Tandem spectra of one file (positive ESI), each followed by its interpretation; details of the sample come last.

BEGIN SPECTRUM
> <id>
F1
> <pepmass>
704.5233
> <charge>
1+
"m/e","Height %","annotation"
"184.073","100",""
"563.500","48","C36H67O4+"
"564.511","11","C32H71NO4P+"
"185.075","10",""
"605.546","10",""
"123.121","8",""
"221.869","7",""
"81.072","7",""
"446.267","6","C22H41NO6P+"
"437.197","6",""
"114.097","6",""
"233.217","6",""
"702.591","6",""
"121.068","6",""
"267.276","6",""
"265.251","6","C18H33O+"
"341.300","6",""
"362.983","5",""
"461.457","5",""
"603.517","5",""
"702.242","5",""
"159.116","5","C12H15+"
END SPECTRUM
Composition C38H75NO8P+; not identified further. Class: Glycerophospholipids. RT 9.7 min.

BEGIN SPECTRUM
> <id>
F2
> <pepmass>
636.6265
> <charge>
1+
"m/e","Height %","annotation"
"264.270","100","C18H34N+"
"282.281","34","C18H36NO+"
"265.266","24",""
"252.265","20",""
"250.253","19","C17H32N+"
"268.298","18","C18H38N+"
"253.268","18",""
"261.175","16",""
"633.822","15",""
"260.237","15","C18H30N+"
"265.326","14",""
"169.213","14",""
"150.193","13",""
"154.059","13",""
"224.797","13",""
"283.256","13",""
"341.207","12",""
"500.479","12",""
"406.030","11",""
"565.558","11","C37H73O3+"
"262.249","11",""
"269.307","11",""
END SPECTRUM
Head-group and chain ions give ceramide: Cer 18:1;O2/23:0, C41H81NO3, [M+H]+. RT 10.6 min.

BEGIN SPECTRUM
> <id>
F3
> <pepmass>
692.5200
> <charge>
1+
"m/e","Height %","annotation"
"551.498","100",""
"552.505","79",""
"264.271","38",""
"265.266","19",""
"549.487","17","C35H65O4+"
"313.284","17",""
"550.489","16",""
"293.320","16","C21H41+"
"538.592","16",""
"630.609","16",""
"124.019","14",""
"458.285","14","C20H45NO8P+"
"613.608","14",""
"239.238","14","C16H31O+"
"377.123","14",""
"239.119","13",""
"211.092","13",""
"572.619","13",""
"165.160","13",""
"203.129","12","C10H19O4+"
"81.076","12",""
"553.853","12",""
END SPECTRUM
Fragments are those of a phosphatidylethanolamine. Mass fits PE 32:0, C37H74NO8P, as [M+H]+. RT 10.7 min.

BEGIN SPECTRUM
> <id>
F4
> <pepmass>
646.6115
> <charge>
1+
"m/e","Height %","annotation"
"264.268","100","C18H34N+"
"262.248","52",""
"282.281","25","C18H36NO+"
"628.594","18",""
"263.253","17",""
"610.583","16",""
"265.272","13",""
"631.627","13",""
"165.955","12",""
"283.279","12",""
"250.258","11",""
"529.007","11",""
"644.617","10",""
"294.288","10",""
"83.089","9",""
"167.120","9",""
"279.089","9",""
"91.969","8",""
"253.267","8",""
"623.466","8",""
"630.634","8",""
"269.134","8",""
END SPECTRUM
Level 3: Cer 18:1;O2/24:2 | C42H79NO3 | [M+H]+. RT 11.1 min.

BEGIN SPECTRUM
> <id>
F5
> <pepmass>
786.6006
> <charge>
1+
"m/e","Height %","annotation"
"184.074","100",""
"185.077","19",""
"723.498","11",""
"397.267","11",""
"229.152","10",""
"333.245","10",""
"784.568","10",""
"272.186","9","C14H26NO4+"
"616.574","9","C37H79NO3P+"
"282.280","9","C18H36NO+"
"371.237","9",""
"223.088","8",""
"723.146","8",""
"674.570","8","C42H76NO5+"
"125.001","8",""
"199.069","8",""
"207.993","8",""
"605.561","8",""
"87.042","7",""
"601.492","7","C35H70O5P+"
"544.273","7",""
"658.696","7",""
END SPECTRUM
Composition C44H85NO8P+; not identified further. Class: Glycerophospholipids. RT 11.2 min.

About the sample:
MS platform: maXis
Run details: run type: blank
Dataset: CF Strains ASM Media
Tags: Cystic Fibrosis, isolates, pathogen
